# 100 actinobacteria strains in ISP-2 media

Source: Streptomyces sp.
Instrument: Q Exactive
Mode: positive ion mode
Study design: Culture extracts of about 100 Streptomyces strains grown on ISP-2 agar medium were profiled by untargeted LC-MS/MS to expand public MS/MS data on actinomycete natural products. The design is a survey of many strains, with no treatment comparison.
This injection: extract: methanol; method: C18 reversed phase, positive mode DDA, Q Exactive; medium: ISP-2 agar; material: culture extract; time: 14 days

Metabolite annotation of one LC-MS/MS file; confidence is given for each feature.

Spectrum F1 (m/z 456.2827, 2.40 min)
155.0817 79 C7H11N2O2+
169.0976 112 C8H13N2O2+
169.1339 999 C9H17N2O+
183.1496 95 C10H19N2O+
187.1081 242 C8H15N2O3+
197.1288 545 C10H17N2O2+
211.1444 104 C11H19N2O2+
215.1394 216 C10H19N2O3+
226.1190 599 C10H16N3O3+
229.1551 785 C11H21N2O3+
254.1503 127 C12H20N3O3+
297.1926 579 C14H25N4O3+
300.1923 110 C14H26N3O4+
325.1877 207 C15H25N4O4+
328.2237 332 C16H30N3O4+
343.1983 156 C15H27N4O5+
357.2138 142 C16H29N4O5+
456.2831 92 C21H38N5O6+ (precursor)
Call: Ion C21H38N5O6+, likely [M+H]+ of C21H37N5O6; structure open. Class: Polypeptides. (p = 0.99)

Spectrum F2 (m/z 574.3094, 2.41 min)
148.0607 65 C5H10NO4+
171.1495 53 C9H19N2O+
185.1289 48 C9H17N2O2+
185.1652 540 C10H21N2O+
199.1445 47 C10H19N2O2+
201.1237 758 C9H17N2O3+
202.1272 45
213.1602 303 C11H21N2O2+
227.1032 65 C10H15N2O4+
229.1188 697 C10H17N2O4+
230.1222 45
247.1293 200 C10H19N2O5+
314.1717 58 C14H24N3O5+
328.1874 999 C15H26N3O5+
329.1909 108
343.1620 62 C14H23N4O6+
413.2766 71 C20H37N4O5+
431.1933 40
Call: Ion C25H44N5O10+, likely [M+H]+ of C25H43N5O10; structure open. Class: Carboxylic acids and derivatives. (p = 1.00)

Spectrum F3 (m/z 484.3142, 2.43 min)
120.0810 108 C8H10N+
127.0868 254 C6H11N2O+
138.0552 67 C7H8NO2+
155.0818 573 C7H11N2O2+
173.0924 149 C7H13N2O3+
183.1495 54 C10H19N2O+
185.1651 219 C10H21N2O+
199.1443 61 C10H19N2O2+
211.1444 73 C11H19N2O2+
213.1600 71 C11H21N2O2+
215.1395 623 C10H19N2O3+
219.1496 100 C13H19N2O+
226.1555 64 C11H20N3O2+
254.1503 83 C12H20N3O3+
272.1609 999 C12H22N3O4+
273.1645 77
300.1923 78 C14H26N3O4+
395.2293 64 C19H31N4O5+
Call: Ion C23H42N5O6+, likely [M+H]+ of C23H41N5O6; structure open. Class: Polypeptides. (p = 0.97).
Ranked candidates for C23H41N5O6 [M+H]+: CC(C)CC(NC(=O)C(N)C(C)C)C(=O)NCC(=O)N1CCCC1C(=O)NC(C(=O)O)C(C)C 0.21 | CCC(C)C(NC(=O)C(N)C(C)C)C(=O)NCC(=O)N1CCCC1C(=O)NC(C(=O)O)C(C)C (in silico) 0.06 | CCC(C)C(N)C(=O)NC(C(=O)NCC(=O)N1CCCC1C(=O)NC(C(=O)O)C(C)C)C(C)C (in silico) 0.03 | other 0.70

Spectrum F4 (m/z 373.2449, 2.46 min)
101.0711 94 C4H9N2O+
129.0660 149 C5H9N2O2+
132.1021 999 C6H14NO2+
143.1181 77 C7H15N2O+
157.1339 209 C8H17N2O+
185.1288 189 C9H17N2O2+
189.1236 141 C8H17N2O3+
196.1448 650 C10H18N3O+
197.1287 769 C10H17N2O2+
214.1553 394 C10H20N3O2+
215.1395 116 C10H19N2O3+
224.1398 517 C11H18N3O2+
225.1238 135 C11H17N2O3+
242.1503 395 C11H20N3O3+
245.1864 403 C12H25N2O3+
260.1609 64 C11H22N3O4+
355.2346 480 C17H31N4O4+
356.2379 61
Call: Ion C17H33N4O5+, likely [M+H]+ of C17H32N4O5; structure open. (p = 1.00)

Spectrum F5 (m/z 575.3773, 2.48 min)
102.0914 42 C5H12NO+
154.0865 42 C8H12NO2+
165.1025 87 C9H13N2O+
183.1131 85 C9H15N2O2+
201.1236 968 C9H17N2O3+
202.1271 42
257.1499 999 C12H21N2O4+
258.1535 67
319.2344 633 C14H31N4O4+
320.2379 49
375.2607 94 C17H35N4O5+
401.2401 166 C18H33N4O6+
457.2662 133 C21H37N4O7+
575.3774 743 C26H51N6O8+ (precursor)
Call: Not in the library, but it fragments like deferoxamine (CC(=O)N(O)CCCCCNC(=O)CCC(=O)N(O)CCCCCNC(=O)CCC(=O)N(O)CCCCCN) offset by +14.0157 = +CH2. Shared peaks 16, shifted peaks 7. Likely C26H50N6O8, observed as [M+H]+. Reads as one more CH2 (methylated form or homolog). The formula is firmer than the structure.

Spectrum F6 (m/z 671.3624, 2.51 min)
136.0759 46 C8H10NO+
185.0925 51 C8H13N2O3+
185.1651 532 C10H21N2O+
199.1443 59 C10H19N2O2+
213.0874 87 C9H13N2O4+
213.1601 543 C11H21N2O2+
231.0980 999 C9H15N2O5+
232.1016 56
235.1443 42 C13H19N2O2+
245.1136 158 C10H17N2O5+
246.1171 50
313.1875 269 C14H25N4O4+
314.1913 69
326.2443 45 C17H32N3O3+
342.2030 57 C16H28N3O5+
346.1251 173 C13H20N3O8+
441.2711 78
Call: Ion C30H51N6O11+, likely [M+H]+ of C30H50N6O11; structure open. (p = 1.00)

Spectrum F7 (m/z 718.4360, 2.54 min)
100.0758 135 C5H10NO+
132.1021 74 C6H14NO2+
154.0866 105 C8H12NO2+
166.0867 70 C9H12NO2+
182.0815 139 C9H12NO3+
200.0920 996 C9H14NO4+
201.1236 752 C9H17N2O3+
231.1707 83 C11H23N2O3+
283.1294 83 C13H19N2O5+
301.1397 93 C13H21N2O6+
319.2345 648 C14H31N4O4+
400.2086 125 C18H30N3O7+
401.2401 795 C18H33N4O6+
402.2437 88
518.3187 99 C23H44N5O8+
519.3511 621 C23H47N6O7+
520.3540 97
718.4362 999 C32H60N7O11+ (precursor)
Call: Ion C32H60N7O11+, likely [M+H]+ of C32H59N7O11; structure open. (p = 0.93)

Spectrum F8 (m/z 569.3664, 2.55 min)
101.0711 931 C4H9N2O+
118.0864 364 C5H12NO2+
181.0974 47 C9H13N2O2+
187.1080 50 C8H15N2O3+
199.1807 899 C11H23N2O+
200.1842 59
208.1083 67 C10H14N3O2+
209.0924 166 C10H13N2O3+
215.1394 999 C10H19N2O3+
216.1429 70
227.1757 599 C12H23N2O2+
242.1502 98 C11H20N3O3+
270.1451 75 C12H20N3O4+
325.1875 471 C15H25N4O4+
326.1714 120 C15H24N3O5+
326.1906 48
343.1981 79 C15H27N4O5+
355.2345 322 C17H31N4O4+
Call: Ion C27H49N6O7+, likely [M+H]+ of C27H48N6O7; structure open. Class: Polypeptides. (p = 1.00)

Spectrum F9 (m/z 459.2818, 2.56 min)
132.1021 126 C6H14NO2+
171.1494 440 C9H19N2O+
183.1131 59 C9H15N2O2+
185.1651 123 C10H21N2O+
197.1287 189 C10H17N2O2+
199.1443 287 C10H19N2O2+
199.1807 369 C11H23N2O+
201.1235 344 C9H17N2O3+
213.1600 91 C11H21N2O2+
215.1394 112 C10H19N2O3+
227.1758 324 C12H23N2O2+
229.1186 999 C10H17N2O4+
230.1222 66
231.1706 368 C11H23N2O3+
233.1499 176 C10H21N2O4+
243.1343 694 C11H19N2O4+
261.1449 50 C11H21N2O5+
328.1871 93 C15H26N3O5+
Call: Ion C21H39N4O7+, likely [M+H]+ of C21H38N4O7; structure open. (p = 0.97)

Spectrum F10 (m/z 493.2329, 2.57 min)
132.1021 210 C6H14NO2+
167.0818 237 C8H11N2O2+
182.0815 141 C9H12NO3+
185.0924 293 C8H13N2O3+
185.1651 436 C10H21N2O+
187.1444 140 C9H19N2O2+
213.1600 618 C11H21N2O2+
215.1394 312 C10H19N2O3+
219.1496 139 C13H19N2O+
229.1550 163 C11H21N2O3+
233.0957 497
233.1499 999 C10H21N2O4+
243.0802 164
247.1443 149 C14H19N2O2+
261.0907 215
281.1500 312 C14H21N2O4+
344.1280 304 C14H22N3O5S+
411.2068 523 C19H31N4O4S+
Call: Ion C20H37N4O8S+, likely [M+H]+ of C20H36N4O8S; structure open. (p = 0.98)

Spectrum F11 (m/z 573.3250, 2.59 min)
140.0707 51 C7H10NO2+
155.0817 102 C7H11N2O2+
166.0865 42 C9H12NO2+
173.0923 999 C7H13N2O3+
174.0956 42
183.1130 64 C9H15N2O2+
201.1235 501 C9H17N2O3+
283.1291 63 C13H19N2O5+
373.2086 281 C16H29N4O6+
401.2400 239 C18H33N4O6+
573.3249 215 C25H45N6O9+ (precursor)
Call: Ion C25H45N6O9+, likely [M+H]+ of C25H44N6O9; structure open. Class: Macrolactams. (p = 0.99).
Ranked candidates for C25H44N6O9 [M+H]+: O=C1CCC(=O)N(O)CCCCCNC(=O)CCC(=O)N(O)CCCCNC(=O)CCC(=O)N(O)CCCCN1 0.18 | O=C1CCC(=O)N(O)CCCCCNC(=O)CCC(=O)N(O)CCCNC(=O)CCC(=O)N(O)CCCCCN1 (in silico) 0.07 | other 0.75

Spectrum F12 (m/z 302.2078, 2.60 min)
132.1020 133 C6H14NO2+
143.1180 999 C7H15N2O+
144.1212 40
171.1129 203 C8H15N2O2+
Call: Ion C14H28N3O4+, likely [M+H]+ of C14H27N3O4; structure open. (p = 0.99).
Ranked candidates for C14H27N3O4 [M+H]+: Gly-Leu-Leu, CC(C)CC(NC(=O)C(CC(C)C)NC(=O)CN)C(=O)O 0.07 | Gly-Leu-Ile, CCC(C)C(NC(=O)C(CC(C)C)NC(=O)CN)C(=O)O 0.06 | CC(C)CC(N)C(=O)NCC(=O)NC(CC(C)C)C(=O)O 0.05 | other 0.82

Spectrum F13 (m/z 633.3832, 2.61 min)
115.0391 130 C5H7O3+
154.0865 46 C8H12NO2+
165.1025 75 C9H13N2O+
183.1131 98 C9H15N2O2+
201.1236 833 C9H17N2O3+
202.1270 41
233.1498 44 C10H21N2O4+
283.1292 169 C13H19N2O5+
315.1555 999 C14H23N2O6+
316.1591 79
319.2344 546 C14H31N4O4+
320.2375 42
401.2400 176 C18H33N4O6+
433.2662 121 C19H37N4O7+
515.2715 110 C23H39N4O9+
633.3826 671 C28H53N6O10+ (precursor)
Call: Ion C28H53N6O10+, likely [M+H]+ of C28H52N6O10; structure open. Class: Fatty Acyls. (p = 0.98)

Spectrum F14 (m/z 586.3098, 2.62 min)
116.0707 53 C5H10NO2+
129.1023 49 C6H13N2O+
183.1495 636 C10H19N2O+
187.1080 53 C8H15N2O3+
197.1286 46 C10H17N2O2+
211.1444 823 C11H19N2O2+
212.1479 59
215.1394 191 C10H19N2O3+
227.1030 94 C10H15N2O4+
229.1550 60 C11H21N2O3+
231.0979 219 C9H15N2O5+
243.1343 205 C11H19N2O4+
247.1292 153 C10H19N2O5+
322.1766 81 C16H24N3O4+
340.1873 50 C16H26N3O5+
344.1822 999 C15H26N3O6+
345.1859 83
358.1978 82 C16H28N3O6+
Call: Ion C26H44N5O10+, likely [M+H]+ of C26H43N5O10; structure open. Class: Polypeptides. (p = 1.00)

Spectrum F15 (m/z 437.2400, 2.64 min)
120.0809 999 C8H10N+
132.1021 291 C6H14NO2+
143.1181 80 C7H15N2O+
159.0767 160 C6H11N2O3+
173.1287 273 C8H17N2O2+
191.1181 588 C11H15N2O+
201.1236 440 C9H17N2O3+
205.0974 123 C11H13N2O2+
215.1395 120 C10H19N2O3+
219.1132 490 C12H15N2O2+
219.1343 974 C9H19N2O4+
233.1499 80 C10H21N2O4+
235.1080 82 C12H15N2O3+
249.1237 70 C13H17N2O3+
267.1343 100 C13H19N2O4+
272.1608 208 C12H22N3O4+
288.1345 105 C15H18N3O3+
306.1451 180 C15H20N3O4+
Call: Ion C21H33N4O6+, likely [M+H]+ of C21H32N4O6; structure open. Class: Polypeptides. (p = 0.97)

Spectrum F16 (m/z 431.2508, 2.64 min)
129.0660 77 C5H9N2O2+
132.1021 228 C6H14NO2+
141.0660 57 C6H9N2O2+
143.1181 297 C7H15N2O+
159.0767 112 C6H11N2O3+
171.1130 87 C8H15N2O2+
185.1651 44 C10H21N2O+
187.0716 294 C7H11N2O4+
189.1236 689 C8H17N2O3+
197.1287 428 C10H17N2O2+
201.1236 57 C9H17N2O3+
215.1394 999 C10H19N2O3+
216.1430 70
225.1237 253 C11H17N2O3+
243.1343 130 C11H19N2O4+
245.1863 261 C12H25N2O3+
254.1503 46 C12H20N3O3+
300.1556 71 C13H22N3O5+
Call: Ion C19H35N4O7+, likely [M+H]+ of C19H34N4O7; structure open. (p = 0.98)

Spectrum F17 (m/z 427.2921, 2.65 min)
116.0707 172 C5H10NO2+
120.0809 170 C8H10N+
129.1023 73 C6H13N2O+
169.1338 579 C9H17N2O+
183.1495 354 C10H19N2O+
185.1651 179 C10H21N2O+
197.1287 999 C10H17N2O2+
211.1444 550 C11H19N2O2+
213.1600 435 C11H21N2O2+
215.1394 307 C10H19N2O3+
217.1550 139 C10H21N2O3+
219.1495 163 C13H19N2O+
229.1551 177 C11H21N2O3+
231.1707 89 C11H23N2O3+
233.0958 86 C17H13O+
310.2129 226 C16H28N3O3+
314.2078 811 C15H28N3O4+
427.2922 299 C21H39N4O5+ (precursor)
Call: Ion C21H39N4O5+, likely [M+H]+ of C21H38N4O5; structure open. Class: Polypeptides. (p = 0.94).
Ranked candidates for C21H38N4O5 [M+H]+: CCC(C)C(N)C(=O)N1CCCC1C(=O)NC(C(=O)NC(C(=O)O)C(C)C)C(C)C (in silico) 0.08 | CC(C)CC(N)C(=O)N1CCCC1C(=O)NC(C(=O)NC(C(=O)O)C(C)C)C(C)C (in silico) 0.07 | other 0.85

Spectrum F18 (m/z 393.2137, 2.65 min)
120.0809 999 C8H10N+
132.0809 54 C9H10N+
132.1020 479 C6H14NO2+
136.0758 140 C8H10NO+
143.1180 331 C7H15N2O+
171.1129 71 C8H15N2O2+
177.1024 339 C10H13N2O+
189.1235 759 C8H17N2O3+
205.0973 759 C11H13N2O2+
206.1008 47
217.0974 44 C12H13N2O2+
228.1346 83 C10H18N3O3+
235.1443 296 C13H19N2O2+
246.1451 288 C10H20N3O4+
256.1294 62 C11H18N3O4+
262.1189 414 C13H16N3O3+
280.1294 53 C13H18N3O4+
347.2081 41 C18H27N4O3+
Call: Ion C19H29N4O5+, likely [M+H]+ of C19H28N4O5; structure open. Class: Polypeptides. (p = 1.00)

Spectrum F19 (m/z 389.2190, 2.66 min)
130.0653 206 C9H8N+
141.1024 158 C7H13N2O+
143.1181 80 C7H15N2O+
159.0919 415 C10H11N2+
170.0603 232 C11H8NO+
173.1287 499 C8H17N2O2+
187.0868 146 C11H11N2O+
189.1236 140 C8H17N2O3+
200.1436 190 C14H18N+
201.1236 143 C9H17N2O3+
203.1393 100 C9H19N2O3+
227.1545 110 C15H19N2+
255.1495 611 C16H19N2O+
272.1761 999 C16H22N3O+
273.1797 102
283.1444 122 C17H19N2O2+
300.1711 134 C17H22N3O2+
373.1400 132
Call: Formula only (level 4): C20H28N4O4, [M+H]+.

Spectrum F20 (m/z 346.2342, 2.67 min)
114.0915 82 C6H12NO+
125.1075 84 C7H13N2+
132.1020 90 C6H14NO2+
142.1228 324 C8H16NO+
152.1073 148 C9H14NO+
169.1338 129 C9H17N2O+
185.1651 88 C10H21N2O+
186.1685 91
187.1443 999 C9H19N2O2+
188.1478 59
197.1287 137 C10H17N2O2+
215.1394 603 C10H19N2O3+
233.1499 552 C10H21N2O4+
243.1343 119 C11H19N2O4+
328.2236 89 C16H30N3O4+
Call: Ion C16H32N3O5+, likely [M+H]+ of C16H31N3O5; structure open. (p = 0.99)

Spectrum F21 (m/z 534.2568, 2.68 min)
129.0659 190 C5H9N2O2+
132.0809 170 C9H10N+
136.0759 285 C8H10NO+
159.0919 315 C10H11N2+
187.0867 296 C11H11N2O+
201.1235 357 C9H17N2O3+
215.1029 936 C9H15N2O4+
215.1392 190 C10H19N2O3+
216.1066 144
229.1550 736 C11H21N2O3+
247.1290 145 C10H19N2O5+
260.1396 690 C14H18N3O2+
263.1393 276 C14H19N2O3+
270.1089 663 C11H16N3O5+
279.1342 370 C14H19N2O4+
288.1345 999 C15H18N3O3+
319.2343 172
341.1824 374 C15H25N4O5+
Call: Ion C25H36N5O8+, likely [M+H]+ of C25H35N5O8; structure open. Class: Polypeptides. (p = 0.98)

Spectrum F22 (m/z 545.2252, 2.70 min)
136.0759 999 C8H10NO+
185.1651 64 C10H21N2O+
189.0872 74 C7H13N2O4+
199.0715 164 C8H11N2O4+
199.1443 52 C10H19N2O2+
201.1236 130 C9H17N2O3+
213.1600 70 C11H21N2O2+
217.0822 142 C8H13N2O5+
229.1186 77 C10H17N2O4+
229.1550 52 C11H21N2O3+
231.1705 74 C11H23N2O3+
261.1448 54 C11H21N2O5+
284.1972 96 C14H26N3O3+
298.1401 434 C13H20N3O5+
316.1506 148 C13H22N3O6+
329.1500 144 C18H21N2O4+
343.1978 60
362.1351 47 C17H20N3O6+
Call: Ion C26H33N4O9+, likely [M+H]+ of C26H32N4O9; structure open. Class: Polypeptides. (p = 0.99).
Ranked candidates for C26H32N4O9 [M+H]+: NC(CCC(=O)O)C(=O)NC(CO)C(=O)NC(Cc1ccc(O)cc1)C(=O)NC(Cc1ccccc1)C(=O)O (in silico) 0.19 | NC(CO)C(=O)NC(CCC(=O)O)C(=O)NC(Cc1ccc(O)cc1)C(=O)NC(Cc1ccccc1)C(=O)O (in silico) 0.03 | other 0.78

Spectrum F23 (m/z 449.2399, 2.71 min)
104.0530 48
120.0809 51 C8H10N+
159.1130 42 C7H15N2O2+
187.1080 85 C8H15N2O3+
207.1131 164 C11H15N2O2+
215.1394 999 C10H19N2O3+
216.1429 59
263.1400 102 C14H19N2O3+
Call: Ion C22H33N4O6+, likely [M+H]+ of C22H32N4O6; structure open. (p = 0.99).
Ranked candidates for C22H32N4O6 [M+H]+: CC(C)C(NC(=O)C1CCCN1C(=O)C(Cc1ccccc1)NC(=O)C(N)CO)C(=O)O (in silico) 0.07 | CC(N)C(=O)NC(Cc1ccc(O)cc1)C(=O)N1CCCC1C(=O)NC(C(=O)O)C(C)C (in silico) 0.04 | other 0.89

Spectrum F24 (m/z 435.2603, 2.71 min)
104.0530 58
120.0809 169 C8H10N+
143.1181 64 C7H15N2O+
166.0865 501 C9H12NO2+
171.1131 106 C8H15N2O2+
171.1494 999 C9H19N2O+
172.1527 56
185.1651 70 C10H21N2O+
191.1182 56 C11H15N2O+
199.1443 738 C10H19N2O2+
200.1479 48
219.1495 50 C13H19N2O+
223.1081 55 C11H15N2O3+
233.1652 52 C14H21N2O+
237.1237 569 C12H17N2O3+
238.1273 42
264.1441 45
270.1815 107 C13H24N3O3+
Call: Ion C22H35N4O5+, likely [M+H]+ of C22H34N4O5; structure open. Class: Polypeptides. (p = 0.99).
Ranked candidates for C22H34N4O5 [M+H]+: CC(NC(=O)C(NC(=O)C(N)C(C)C)C(C)C)C(=O)NC(Cc1ccccc1)C(=O)O (in silico) 0.10 | other 0.90

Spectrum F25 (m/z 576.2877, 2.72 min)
132.1020 78 C6H14NO2+
171.0766 60 C7H11N2O3+
185.1651 125 C10H21N2O+
189.0872 309 C7H13N2O4+
197.1287 93 C10H17N2O2+
199.0715 192 C8H11N2O4+
201.1235 830 C9H17N2O3+
213.1600 196 C11H21N2O2+
214.1188 126 C9H16N3O3+
217.0822 999 C8H13N2O5+
229.1186 520 C10H17N2O4+
243.1342 404 C11H19N2O4+
264.1015 76 C17H14NO2+
298.1400 338 C13H20N3O5+
316.1506 165 C13H22N3O6+
330.1663 99 C14H24N3O6+
348.1769 87 C14H26N3O7+
427.1828 134 C18H27N4O8+
Call: Ion C24H42N5O11+, likely [M+H]+ of C24H41N5O11; structure open. (p = 1.00)

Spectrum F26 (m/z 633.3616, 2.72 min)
136.0759 800 C8H10NO+
157.1338 154 C8H17N2O+
185.1287 392 C9H17N2O2+
187.1080 591 C8H15N2O3+
201.1236 127 C9H17N2O3+
235.1444 249 C13H19N2O2+
254.1501 82 C12H20N3O3+
263.1394 48 C14H19N2O3+
303.1707 296 C17H23N2O3+
325.2239 70 C16H29N4O3+
348.1923 999 C18H26N3O4+
349.1957 107
353.2189 91 C17H29N4O4+
387.2243 62 C17H31N4O6+
401.2389 52 C18H33N4O6+
419.2661 75 C22H35N4O4+
447.2606 47 C23H35N4O5+
587.3401 53
Call: Ion C31H49N6O8+, likely [M+H]+ of C31H48N6O8; structure open. Class: Polypeptides. (p = 0.97)

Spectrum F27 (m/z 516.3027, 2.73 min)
166.0864 353 C9H12NO2+
169.0609 157 C7H9N2O3+
171.1493 85 C9H19N2O+
185.1650 137 C10H21N2O+
187.0715 654 C7H11N2O4+
199.1443 83 C10H19N2O2+
201.1235 724 C9H17N2O3+
229.1185 85 C10H17N2O4+
231.1706 592 C11H23N2O3+
240.1345 398 C11H18N3O3+
258.1451 135 C11H20N3O4+
268.1295 275 C12H18N3O4+
286.1400 999 C12H20N3O5+
339.2031 219 C16H27N4O4+
357.2137 127 C16H29N4O5+
385.2086 82 C17H29N4O6+
401.2399 543 C18H33N4O6+
484.3135 163
Call: Ion C23H42N5O8+, likely [M+H]+ of C23H41N5O8; structure open. (p = 0.99)

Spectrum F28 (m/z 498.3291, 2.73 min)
173.0923 999 C7H13N2O3+
174.0956 42
185.1650 195 C10H21N2O+
211.1443 42 C11H19N2O2+
213.1599 527 C11H21N2O2+
286.1764 180 C13H24N3O4+
Call: Ion C24H44N5O6+, likely [M+H]+ of C24H43N5O6; structure open. Class: Polypeptides. (p = 1.00)

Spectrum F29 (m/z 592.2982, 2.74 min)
136.0759 999 C8H10NO+
141.1024 772 C7H13N2O+
169.0974 938 C8H13N2O2+
201.1235 103 C9H17N2O3+
213.0872 110 C9H13N2O4+
217.1187 180 C9H17N2O4+
233.1288 417 C13H17N2O2+
243.1343 341 C11H19N2O4+
261.1238 468 C14H17N2O3+
265.1186 480 C13H17N2O4+
293.1136 526 C14H17N2O5+
314.1504 178 C17H20N3O3+
332.1609 392 C17H22N3O4+
390.1666 462 C19H24N3O6+
433.2083 186 C21H29N4O6+
461.2037 475 C22H29N4O7+
521.2612 307 C25H37N4O8+
592.2960 190 C28H42N5O9+ (precursor)
Call: Ion C28H42N5O9+, likely [M+H]+ of C28H41N5O9; structure open. Class: Polypeptides. (p = 0.93)
